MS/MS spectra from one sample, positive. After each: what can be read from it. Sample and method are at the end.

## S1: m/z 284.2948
strong (>30%): 284.2946 [C18H38NO+ (precursor)]
medium (5-30%): 41.0382 [C3H5+] 46.0648 [C2H8N+] 57.0698 [C4H9+]
weak (<5%): 43.0543 [C3H7+] 45.0571 55.0535 [C4H7+] 71.0859 [C5H11+] 72.0452 [C3H6NO+] 102.0911 [C5H12NO+ (loss of C13H26)] 137.1320 [C10H17+ (loss of C8H21NO)]
C18H38NO+; most likely C18H37NO as [M+H]+. No structure assigned.
Chance of each structure for C18H37NO [M+H]+: 0.26 N,N-dimethylhexadecanamide, CCCCCCCCCCCCCCCC(=O)N(C)C | 0.03 N,N-diethyltetradecanamide, CCCCCCCCCCCCCC(=O)N(CC)CC | 0.71 not listed

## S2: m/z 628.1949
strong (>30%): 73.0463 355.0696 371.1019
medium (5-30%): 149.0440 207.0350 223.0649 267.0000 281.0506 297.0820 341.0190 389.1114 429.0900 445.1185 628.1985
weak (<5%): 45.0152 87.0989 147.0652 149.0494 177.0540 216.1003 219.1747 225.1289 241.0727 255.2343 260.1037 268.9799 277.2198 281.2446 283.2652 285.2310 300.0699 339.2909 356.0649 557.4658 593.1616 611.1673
No confident match or formula.

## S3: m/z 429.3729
strong (>30%): 165.0910 [C10H13O2+] 429.3729 [C29H49O2+ (precursor)]
medium (5-30%): 43.0540 [C3H7+] 57.0695 [C4H9+] 71.0851 [C5H11+] 85.1009 [C6H13+] 149.0961 [C10H13O+] 163.1116 [C11H15O+] 177.0913 [C11H13O2+] 191.1062 [C12H15O2+] 205.1217 [C13H17O2+]
weak (<5%): 41.0383 [C3H5+] 55.0539 [C4H7+] 69.0694 [C5H9+] 81.0700 [C6H9+] 83.0851 95.0854 [C7H11+] 97.1006 107.0854 109.1008 [C8H13+] 135.0810 137.0952 [C9H13O+] 145.1010 173.0956 175.1117 [C12H15O+] 177.1270 187.1113 201.1286 215.1423 219.1381 [C14H19O2+] 233.1539 [C15H21O2+ (loss of C14H28)] 247.1692 289.2165 303.2309 401.3412 411.3618
The ion is C29H49O2+.

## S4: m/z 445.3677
strong (>30%): 165.0909 [C10H13O2+] 427.3568 [C29H47O2+ (loss of H2O)]
medium (5-30%): 43.0543 [C3H7+] 55.0539 [C4H7+] 57.0698 [C4H9+] 69.0698 [C5H9+] 83.0855 [C6H11+] 95.0853 [C7H11+] 97.1016 [C7H13+] 123.1165 [C9H15+] 137.0958 [C9H13O+] 175.1114 [C12H15O+] 177.0911 [C11H13O2+] 203.1054 205.1219 [C13H17O2+] 345.2780 [C23H37O2+ (loss of C6H12O)] 445.3672 [C29H49O3+ (precursor)]
weak (<5%): 43.0182 71.0861 81.0701 [C6H9+] 107.0867 109.1008 [C8H13+] 135.1158 149.0959 159.1181 163.1115 [C11H15O+] 163.1145 189.0897 190.0976 191.1069 [C12H15O2+] 207.2139 231.1379 [C15H19O2+] 275.1990 303.2343 359.2950 399.3583
The ion is C29H49O3+.

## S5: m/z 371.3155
strong (>30%): 111.0440 [C6H7O2+] 129.0547 [C6H9O3+]
medium (5-30%): 43.0542 55.0548 [C4H7+] 57.0699 [C4H9+ (*CCCC)] 71.0857 [C5H11+] 83.0494 [C5H7O+] 101.0599 [C5H9O2+] 147.0653 [C6H11O4+]
weak (<5%): 41.0388 59.0487 [C3H7O+] 113.1325 241.1793 [C14H25O3+ (*C(=O)CCCCC(=O)OCC(CC)CCCC)] 259.1886
Level 2: Di(2-ethylhexyl) adipate | C22H42O4 | [M+H]+ | CCCCC(CC)COC(=O)CCCCC(=O)OCC(CC)CCCC Stereochemistry is not determined. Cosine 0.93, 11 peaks.

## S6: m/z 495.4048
strong (>30%): 445.3675 [C29H49O3+ (loss of CH6O2)] 477.3930 [C30H53O4+ (loss of H2O)]
medium (5-30%): 57.0696 [C4H9+] 69.0699 [C5H9+] 85.1011 [C6H13+] 127.0753 [C7H11O2+] 139.0748 [C8H11O2+] 417.3710
weak (<5%): 41.0384 43.0173 55.0541 [C4H7+] 70.0721 71.0851 [C5H11+] 83.0855 95.0853 97.1014 99.1169 107.0848 109.0654 111.1167 123.0794 124.9972 125.0589 [C7H9O2+] 137.0589 137.0983 147.1182 165.1640 167.0687 177.0921 203.1434 235.1665 306.2105 319.2992 373.3085 399.3614 427.3577
C30H55O5+; most likely C30H54O5 as [M+H]+. No structure assigned.

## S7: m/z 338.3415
strong (>30%): 256.2629 [C16H34NO+ (loss of C6H10)] 338.3413 [C22H44NO+ (precursor)]
medium (5-30%): 43.0543 [C3H7+] 57.0696 [C4H9+] 88.0756 [C4H10NO+] 102.0913 [C5H12NO+]
weak (<5%): 41.0382 [C3H5+] 55.0540 [C4H7+] 69.0694 [C5H9+] 71.0849 74.0595 [C3H8NO+] 83.0487 83.0857 [C6H11+] 97.1011 100.0753 [C5H10NO+] 116.1085
Best ion formula, uncertain: C22H44NO+.

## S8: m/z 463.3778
strong (>30%): 463.3773 [C29H51O4+ (precursor)]
medium (5-30%): 57.0696 [C4H9+] 69.0701 [C5H9+] 71.0854 [C5H11+] 83.0852 [C6H11+] 85.1013 [C6H13+] 97.1015 [C7H13+] 125.0596 [C7H9O2+] 127.0753 [C7H11O2+] 139.0756 [C8H11O2+] 177.0900 [C11H13O2+] 417.3705 445.3674 [C29H49O3+ (loss of H2O)]
weak (<5%): 55.0538 [C4H7+] 79.0543 [C6H7+] 81.0701 [C6H9+] 95.0846 [C7H11+] 107.0854 [C8H11+] 109.0643 [C7H9O+] 109.1001 111.1178 [C8H15+] 121.1007 [C9H13+] 123.0799 [C8H11O+] 137.0598 [C8H9O2+] 151.0769 165.0934 167.0705 [C9H11O3+] 189.1276 [C13H17O+] 193.1242 203.1429 [C14H19O+] 319.2260 [C20H31O3+ (loss of C9H20O)] 319.3027 347.3316 [C24H43O+ (loss of C5H8O3)] 373.3096 [C25H41O2+ (loss of C4H10O2)] 417.3790 427.3589
The ion is C29H51O4+.

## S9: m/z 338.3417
strong (>30%): 43.0542 [C3H7+] 55.0542 [C4H7+] 57.0698 [C4H9+] 69.0699 [C5H9+] 83.0856 [C6H11+] 338.3416 [C22H44NO+ (precursor)]
medium (5-30%): 41.0387 [C3H5+] 44.0131 [CH2NO+] 55.0180 [C3H3O+] 67.0540 [C5H7+] 71.0856 [C5H11+] 79.0543 [C6H7+] 81.0697 [C6H9+] 85.1020 [C6H13+] 86.0610 93.0692 [C7H9+] 95.0855 [C7H11+] 97.0647 [C6H9O+] 97.1013 [C7H13+] 100.0757 [C5H10NO+] 107.0866 109.1011 [C8H13+] 111.0809 [C7H11O+] 111.1163 [C8H15+] 114.0919 [C6H12NO+] 121.1014 [C9H13+] 125.0960 [C8H13O+] 128.1069 [C7H14NO+] 135.1170 [C10H15+] 142.1235 [C8H16NO+ (loss of C14H28)] 303.3052 [C22H39+ (loss of H2O + NH3)] 321.3158 [C22H41O+ (loss of NH3)]
weak (<5%): 57.0335 [C3H5O+] 83.0491 [C5H7O+] 149.1330 [C11H17+ (loss of C11H27NO)] 191.1786
C22H44NO+; most likely C22H43NO as [M+H]+. No structure assigned.

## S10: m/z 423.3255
strong (>30%): 81.0698 [C6H9+] 165.0909 [C10H13O2+]
medium (5-30%): 41.0384 [C3H5+] 57.0697 [C4H9+] 69.0696 [C5H9+] 95.0855 [C7H11+] 97.1014 [C7H13+] 107.0852 [C8H11+] 109.1012 [C8H13+] 121.0641 [C8H9O+] 121.1006 [C9H13+] 123.1169 [C9H15+] 135.1165 [C10H15+] 137.1320 [C10H17+] 137.1338 177.1637 [C13H21+] 191.1055 203.1796 [C15H23+] 205.1213 219.1355 423.3255 [C29H43O2+ (precursor)]
weak (<5%): 55.0534 [C4H7+] 93.0687 105.0706 111.1176 125.0592 [C7H9O2+] 135.1210 149.0968 [C10H13O+] 163.0742 203.1079 231.1404 245.1552 273.1838 287.2010 [C19H27O2+ (loss of C10H16)] 299.1996 [C20H27O2+ (loss of C9H16)] 341.2469 [C23H33O2+ (loss of C6H10)]
The ion is C29H43O2+.
Chance of each structure: 0.30 Vatiquinone, CC(C)=CCCC(C)=CCCC(C)=CCCC(C)(O)CCC1=C(C)C(=O)C(C)=C(C)C1=O as [M+H-H2O]+ | 0.10 CC(C)=CCCC(C)=CC=CC(C)=CCCC1(C)CCc2c(C)c(O)c(C)c(C)c2O1 as [M+H]+ | 0.60 not listed

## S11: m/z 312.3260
strong (>30%): 312.3266 [C20H42NO+ (precursor)]
medium (5-30%): 43.0542 [C3H7+] 46.0650 [C2H8N+]
weak (<5%): 41.0383 [C3H5+] 45.0567 57.0693 [C4H9+] 69.0703 [C5H9+] 71.0854 [C5H11+] 72.0443 [C3H6NO+] 100.0760 [C5H10NO+] 114.0917 [C6H12NO+ (loss of C14H30)] 116.1063 [C6H14NO+ (loss of C14H28)] 207.1362 256.2623
C20H42NO+; most likely C20H41NO as [M+H]+. No structure assigned. Likely class: Fatty Acyls.
Chance of each structure for C20H41NO [M+H]+: 0.27 N,N-dimethyloctadecanamide, CCCCCCCCCCCCCCCCCC(=O)N(C)C | 0.73 not listed

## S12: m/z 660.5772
strong (>30%): 285.2421 [C17H33O3+] 303.2527 [C17H35O4+] 313.2737 [C19H37O3+]
medium (5-30%): 57.0695 [C4H9+] 71.0861 [C5H11+] 83.0858 [C6H11+] 85.1019 [C6H13+] 95.0858 [C7H11+] 111.1164 [C8H15+] 121.1023 211.2062 [C14H27O+] 299.2599 313.2766 331.2835 [C19H39O4+] 331.2899
weak (<5%): 43.0545 [C3H7+] 69.0686 85.1002 [C6H13+] 93.0545 97.0995 97.1012 [C7H13+] 109.1001 123.1170 [C9H15+] 155.1418 213.1474 219.2082 225.2218 229.2160 239.2342 276.2448 299.2556 317.2694 331.2779 339.2862 551.5075 645.3140
The ion is best explained as C38H78NO7+.
